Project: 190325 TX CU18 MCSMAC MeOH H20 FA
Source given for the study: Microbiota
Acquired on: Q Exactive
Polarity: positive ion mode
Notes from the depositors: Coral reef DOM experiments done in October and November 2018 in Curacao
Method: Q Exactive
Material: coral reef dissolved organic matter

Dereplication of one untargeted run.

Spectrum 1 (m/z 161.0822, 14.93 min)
strong (>30%): 120.056 [C6H6N3+ loss of C2H3N] 121.064 [C6H7N3+•] 161.082 [C8H9N4+ (precursor)]
medium (5-30%): 79.030 [C4H3N2+ loss of C4H6N2] 93.045 [C5H5N2+ loss of C3H4N2] 134.071 [C7H8N3+ loss of HCN] 138.066
weak (<5%): 105.070 107.061
Composition C8H9N4+; not identified further. Estimated probability 1.00.

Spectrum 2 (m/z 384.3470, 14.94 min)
strong (>30%): 338.341 [C22H44NO+ loss of CH2O2]
medium (5-30%): 81.070 [C6H9+] 83.086 [C6H11+] 95.086 [C7H11+] 97.102 [C7H13+] 100.076 [C5H10NO+] 109.101 [C8H13+] 111.117 [C8H15+] 114.092 [C6H12NO+] 121.101 [C9H13+] 135.117 [C10H15+] 149.133 [C11H17+] 303.304 [C22H39+ loss of CH7NO3] 321.315 [C22H41O+ loss of CH5NO2]
Ion C23H46NO3+, likely [M+H]+ of C23H45NO3; structure open. Estimated probability 0.98.
Structure candidates for C23H45NO3 [M+H]+, most likely first: 23-amino-23-oxotricosanoic acid, NC(=O)CCCCCCCCCCCCCCCCCCCCCC(=O)O, p=0.14; something else, p=0.86

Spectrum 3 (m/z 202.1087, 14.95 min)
strong (>30%): 161.082 [C8H9N4+ loss of C2H3N] 202.109 [C10H12N5+ (precursor)]
medium (5-30%): 79.030 [C4H3N2+] 93.045 [C5H5N2+] 120.056 [C6H6N3+ loss of C4H6N2] 121.064 134.071 [C7H8N3+ loss of C3H4N2] 162.090 175.098 [C9H11N4+ loss of HCN] 179.093
weak (<5%): 138.066
Composition C10H12N5+; not identified further. Estimated probability 0.99.

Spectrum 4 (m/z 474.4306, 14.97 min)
strong (>30%): 93.070 [C7H9+] 119.086 [C9H11+] 136.112 [C9H14N+] 137.096 [C9H13O+] 154.123 [C9H16NO+] 474.430 [C31H56NO2+ (precursor)]
medium (5-30%): 81.070 [C6H9+] 91.055 [C7H7+] 95.086 [C7H11+] 109.101 [C8H13+] 110.097 [C7H12N+] 321.315 [C22H41O+] 338.342 [C22H44NO+] 456.420
Ion formula probably C31H56NO2+. Estimated probability 0.82.

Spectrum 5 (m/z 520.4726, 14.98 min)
strong (>30%): 168.138 [C10H18NO+] 200.164 [C11H22NO2+] 520.472 [C33H62NO3+ (precursor)]
medium (5-30%): 81.071 [C6H9+] 95.086 [C7H11+] 151.112 [C10H15O+] 200.201 [C12H26NO+] 488.446 [C32H58NO2+ loss of CH4O]
weak (<5%): 109.101 119.086 [C9H11+] 123.117 [C9H15+] 133.101 [C10H13+] 136.112 [C9H14N+] 154.123
Ion C33H62NO3+, likely [M+H]+ of C33H61NO3; structure open. Estimated probability 0.84.

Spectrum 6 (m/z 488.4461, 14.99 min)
strong (>30%): 93.070 [C7H9+] 119.086 [C9H11+] 136.112 [C9H14N+] 151.112 [C10H15O+] 168.138 [C10H18NO+] 488.446 [C32H58NO2+ (precursor)]
medium (5-30%): 81.071 [C6H9+] 91.055 [C7H7+] 95.086 [C7H11+] 107.086 [C8H11+] 133.101 [C10H13+] 150.128 [C10H16N+] 338.342 [C22H44NO+] 456.420 [C31H54NO+ loss of CH4O]
Ion formula probably C32H58NO2+. Estimated probability 0.69.

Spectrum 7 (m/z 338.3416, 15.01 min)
strong (>30%): 83.086 [C6H11+] 97.102 [C7H13+] 321.315 338.341 [C22H44NO+ (precursor)]
medium (5-30%): 81.070 [C6H9+] 95.086 [C7H11+] 100.076 [C5H10NO+] 109.101 [C8H13+] 111.117 [C8H15+] 114.092 [C6H12NO+] 121.101 [C9H13+] 135.117 [C10H15+] 149.132 [C11H17+] 303.304
Composition C22H44NO+; not identified further. Class: Fatty Acyls. Estimated probability 1.00.

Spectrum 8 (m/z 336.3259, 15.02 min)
strong (>30%): 81.070 [C6H9+] 83.086 [C6H11+] 89.060 95.086 [C7H11+] 97.102 [C7H13+] 109.101 [C8H13+] 123.117 [C9H15+] 151.097 301.289 [C22H37+ loss of H2O + NH3] 319.300 [C22H39O+ loss of NH3] 336.326 [C22H42NO+ (precursor)]
medium (5-30%): 93.070 [C7H9+] 121.101 [C9H13+] 135.117 [C10H15+]
Ion formula probably C22H42NO+. Estimated probability 0.87.

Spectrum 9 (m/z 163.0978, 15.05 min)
strong (>30%): 81.045 [C4H5N2+ loss of C4H6N2] 122.071 [C6H8N3+ loss of C2H3N] 136.087 [C7H10N3+ loss of HCN] 163.098 [C8H11N4+ (precursor)]
medium (5-30%): 82.053 95.061 [C5H7N2+ loss of C3H4N2] 123.079 [C6H9N3+•] 140.082
weak (<5%): 97.076 121.076 146.071
Composition C8H11N4+; not identified further. Estimated probability 1.00.

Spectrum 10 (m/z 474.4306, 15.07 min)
strong (>30%): 119.086 [C9H11+] 136.112 [C9H14N+] 154.123 [C9H16NO+] 474.430 [C31H56NO2+ (precursor)]
medium (5-30%): 81.070 [C6H9+] 91.055 [C7H7+] 93.070 [C7H9+] 95.086 [C7H11+] 107.071 109.102 [C8H13+] 110.097 [C7H12N+] 137.096 [C9H13O+] 152.070 [C8H10NO2+] 338.341
Ion formula probably C31H56NO2+. Estimated probability 0.82.

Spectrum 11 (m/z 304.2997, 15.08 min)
strong (>30%): 91.055 [C7H7+] 304.300 [C21H38N+ (precursor)]
medium (5-30%): 113.060 212.237 [C14H30N+ loss of C7H8]
Benzododecinium, CCCCCCCCCCCC[N+](C)(C)Cc1ccccc1 or a close isomer (C21H38N, [M]+). Class: Benzene and substituted derivatives. Estimated probability 0.92.
Structure candidates for C21H38N [M]+, most likely first: Benzododecinium, CCCCCCCCCCCC[N+](C)(C)Cc1ccccc1, p=0.92; something else, p=0.08

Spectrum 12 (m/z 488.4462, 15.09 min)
strong (>30%): 93.070 [C7H9+] 107.086 [C8H11+] 119.086 [C9H11+] 133.101 [C10H13+] 136.112 [C9H14N+] 151.112 [C10H15O+] 168.138 [C10H18NO+] 488.447 [C32H58NO2+ (precursor)]
medium (5-30%): 81.071 [C6H9+] 91.055 [C7H7+] 95.086 [C7H11+] 110.097 [C7H12N+] 150.128 [C10H16N+] 338.342 [C22H44NO+]
Ion formula probably C32H58NO2+. Estimated probability 0.69.

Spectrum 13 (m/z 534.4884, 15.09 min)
strong (>30%): 182.154 [C11H20NO+] 214.180 [C12H24NO2+] 534.489 [C34H64NO3+ (precursor)]
medium (5-30%): 81.071 [C6H9+] 95.086 [C7H11+] 107.086 [C8H11+] 133.101 [C10H13+] 150.128 [C10H16N+] 196.170 [C12H22NO+] 197.117 [C11H17O3+] 210.185 [C13H24NO+] 242.211 470.435 502.463 [C33H60NO2+ loss of CH4O]
Ion formula probably C34H64NO3+. Estimated probability 0.72.

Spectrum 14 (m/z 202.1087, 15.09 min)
strong (>30%): 161.082 [C8H9N4+ loss of C2H3N] 202.109 [C10H12N5+ (precursor)]
medium (5-30%): 79.030 [C4H3N2+] 93.045 [C5H5N2+] 120.056 [C6H6N3+ loss of C4H6N2] 121.064 134.071 [C7H8N3+ loss of C3H4N2] 162.090 175.098 [C9H11N4+ loss of HCN] 179.093
weak (<5%): 132.967
Composition C10H12N5+; not identified further. Estimated probability 0.99.

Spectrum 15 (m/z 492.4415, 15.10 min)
strong (>30%): 155.107 [C9H15O2+]
medium (5-30%): 95.086 [C7H11+] 97.065 [C6H9O+] 109.101 [C8H13+] 137.096 [C9H13O+] 140.107 [C8H14NO+] 172.133 [C9H18NO2+]
Ion formula probably C31H58NO3+. Estimated probability 0.68.

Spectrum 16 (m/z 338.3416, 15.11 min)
strong (>30%): 83.086 [C6H11+] 97.102 [C7H13+] 321.315 338.341 [C22H44NO+ (precursor)]
medium (5-30%): 81.070 [C6H9+] 95.086 [C7H11+] 100.076 [C5H10NO+] 109.101 [C8H13+] 111.117 [C8H15+] 114.092 [C6H12NO+] 121.101 [C9H13+] 135.117 [C10H15+] 149.132 [C11H17+] 303.304
Composition C22H44NO+; not identified further. Class: Fatty Acyls. Estimated probability 1.00.

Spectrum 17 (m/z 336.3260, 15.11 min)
strong (>30%): 81.070 [C6H9+] 83.086 [C6H11+] 89.060 95.086 [C7H11+] 97.102 [C7H13+] 109.101 [C8H13+] 123.117 [C9H15+] 151.097 301.289 [C22H37+ loss of H2O + NH3] 319.300 [C22H39O+ loss of NH3] 336.326 [C22H42NO+ (precursor)]
medium (5-30%): 121.101 [C9H13+] 133.101 [C10H13+] 135.116 [C10H15+]
Ion C22H42NO+, likely [M+H]+ of C22H41NO; structure open. Estimated probability 0.94.

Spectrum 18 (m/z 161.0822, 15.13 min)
strong (>30%): 120.056 [C6H6N3+ loss of C2H3N] 121.064 [C6H7N3+•] 161.082 [C8H9N4+ (precursor)]
medium (5-30%): 79.030 [C4H3N2+ loss of C4H6N2] 93.045 [C5H5N2+ loss of C3H4N2] 134.071 [C7H8N3+ loss of HCN] 138.066
weak (<5%): 107.061 [C6H7N2+ loss of C2H2N2]
Composition C8H9N4+; not identified further. Estimated probability 1.00.

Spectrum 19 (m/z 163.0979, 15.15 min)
strong (>30%): 81.045 [C4H5N2+ loss of C4H6N2] 122.071 [C6H8N3+ loss of C2H3N] 136.087 [C7H10N3+ loss of HCN] 163.098 [C8H11N4+ (precursor)]
medium (5-30%): 82.053 95.061 [C5H7N2+ loss of C3H4N2] 123.079 [C6H9N3+•] 140.082
weak (<5%): 97.076 121.076 146.071
Composition C8H11N4+; not identified further. Estimated probability 1.00.

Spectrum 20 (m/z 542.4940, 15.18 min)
strong (>30%): 110.097 [C7H12N+] 145.101 [C11H13+] 161.133 [C12H17+] 187.148 [C14H19+] 222.185 [C14H24NO+] 542.496 [C36H64NO2+ (precursor)]
medium (5-30%): 81.071 [C6H9+] 93.070 [C7H9+] 95.086 [C7H11+] 105.070 [C8H9+] 107.086 [C8H11+] 131.086 [C10H11+] 205.159 [C14H21O+] 468.443
Formula C36H63NO2 ([M+H]+), rings plus double bonds: 6. No structure assigned.

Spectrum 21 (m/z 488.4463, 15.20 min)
strong (>30%): 93.070 [C7H9+] 107.086 [C8H11+] 133.101 [C10H13+] 150.091 [C9H12NO+] 151.112 [C10H15O+] 168.138 [C10H18NO+]
medium (5-30%): 81.070 [C6H9+] 91.055 [C7H7+] 110.097 [C7H12N+] 119.086 [C9H11+] 136.112 [C9H14N+] 150.128 [C10H16N+] 338.342 [C22H44NO+] 488.448 [C32H58NO2+ (precursor)]
Composition C32H58NO2+; not identified further. Estimated probability 0.93.

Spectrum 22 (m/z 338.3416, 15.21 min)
strong (>30%): 83.086 [C6H11+] 97.102 [C7H13+] 321.315 338.341 [C22H44NO+ (precursor)]
medium (5-30%): 81.070 [C6H9+] 95.086 [C7H11+] 100.076 [C5H10NO+] 109.101 [C8H13+] 111.117 [C8H15+] 114.092 [C6H12NO+] 121.101 [C9H13+] 135.117 [C10H15+] 149.132 [C11H17+] 303.304
Composition C22H44NO+; not identified further. Class: Fatty Acyls. Estimated probability 1.00.

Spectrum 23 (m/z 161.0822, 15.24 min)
strong (>30%): 120.056 [C6H6N3+ loss of C2H3N] 121.064 [C6H7N3+•] 161.082 [C8H9N4+ (precursor)]
medium (5-30%): 79.030 [C4H3N2+ loss of C4H6N2] 93.045 [C5H5N2+ loss of C3H4N2] 134.071 [C7H8N3+ loss of HCN] 138.066
weak (<5%): 107.061
Composition C8H9N4+; not identified further. Estimated probability 1.00.

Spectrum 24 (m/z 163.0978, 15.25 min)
strong (>30%): 122.071 [C6H8N3+ loss of C2H3N] 136.087 [C7H10N3+ loss of HCN] 163.098 [C8H11N4+ (precursor)]
medium (5-30%): 81.045 [C4H5N2+ loss of C4H6N2] 82.053 95.061 [C5H7N2+ loss of C3H4N2] 105.070 123.079 [C6H9N3+•] 135.080 [C7H9N3+•] 140.082
weak (<5%): 97.076 121.076 [C7H9N2+ loss of CH2N2] 146.071
Composition C8H11N4+; not identified further. Estimated probability 1.00.

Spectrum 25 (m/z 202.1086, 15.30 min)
strong (>30%): 161.082 [C8H9N4+ loss of C2H3N] 202.108 [C10H12N5+ (precursor)]
medium (5-30%): 79.030 [C4H3N2+] 120.056 [C6H6N3+ loss of C4H6N2] 121.064 132.967 134.071 [C7H8N3+ loss of C3H4N2] 162.090 175.098 [C9H11N4+ loss of HCN] 179.093
weak (<5%): 93.045 [C5H5N2+] 114.957 138.066 178.960
Composition C10H12N5+; not identified further. Estimated probability 0.99.

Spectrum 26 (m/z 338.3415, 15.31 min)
strong (>30%): 83.086 [C6H11+] 97.102 [C7H13+] 321.315 338.341 [C22H44NO+ (precursor)]
medium (5-30%): 81.070 [C6H9+] 95.086 [C7H11+] 100.076 [C5H10NO+] 109.101 [C8H13+] 111.117 [C8H15+] 114.092 [C6H12NO+] 121.101 [C9H13+] 135.117 [C10H15+] 149.132 [C11H17+] 303.304
Lipid FA 22:1 amide (C22H43NO, [M+H]+), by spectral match. The chain is known only by its carbons and double bonds. (fatty acid amide)

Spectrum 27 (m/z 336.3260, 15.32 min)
strong (>30%): 81.071 [C6H9+] 83.086 [C6H11+] 89.060 95.086 [C7H11+] 97.102 [C7H13+] 109.102 [C8H13+] 123.117 [C9H15+] 151.097 301.289 [C22H37+ loss of H2O + NH3] 319.300 [C22H39O+ loss of NH3] 336.326 [C22H42NO+ (precursor)]
medium (5-30%): 121.102 [C9H13+] 135.117 [C10H15+] 137.132 [C10H17+]
Ion formula probably C22H42NO+. Estimated probability 0.87.

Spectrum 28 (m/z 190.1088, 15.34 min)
strong (>30%): 149.023 149.082 [C7H9N4+ loss of C2H3N] 190.108 [C9H12N5+ (precursor)]
medium (5-30%): 80.050 [C5H6N+] 107.061 [C6H7N2+ loss of C3H5N3] 108.056 [C5H6N3+ loss of C4H6N2] 110.072 [C5H8N3+ loss of C4H4N2] 121.966 122.071 [C6H8N3+ loss of C3H4N2] 148.086 [C8H10N3+ loss of CH2N2] 150.090 [C7H10N4+•] 163.098 [C8H11N4+ loss of HCN] 167.006 173.082 [C9H9N4+ loss of NH3]
Composition C9H12N5+; not identified further. Estimated probability 0.99.

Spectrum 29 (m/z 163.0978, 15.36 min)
strong (>30%): 81.045 [C4H5N2+ loss of C4H6N2] 122.071 [C6H8N3+ loss of C2H3N] 136.087 [C7H10N3+ loss of HCN] 163.098 [C8H11N4+ (precursor)]
medium (5-30%): 82.053 95.061 [C5H7N2+ loss of C3H4N2] 123.079 [C6H9N3+•] 140.082
weak (<5%): 97.076 121.076 146.071
Composition C8H11N4+; not identified further. Estimated probability 1.00.

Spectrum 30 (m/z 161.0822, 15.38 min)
strong (>30%): 120.056 [C6H6N3+ loss of C2H3N] 121.064 [C6H7N3+•] 161.082 [C8H9N4+ (precursor)]
medium (5-30%): 79.030 [C4H3N2+ loss of C4H6N2] 93.045 [C5H5N2+ loss of C3H4N2] 134.071 [C7H8N3+ loss of HCN] 138.066
weak (<5%): 107.061
Composition C8H9N4+; not identified further. Estimated probability 1.00.
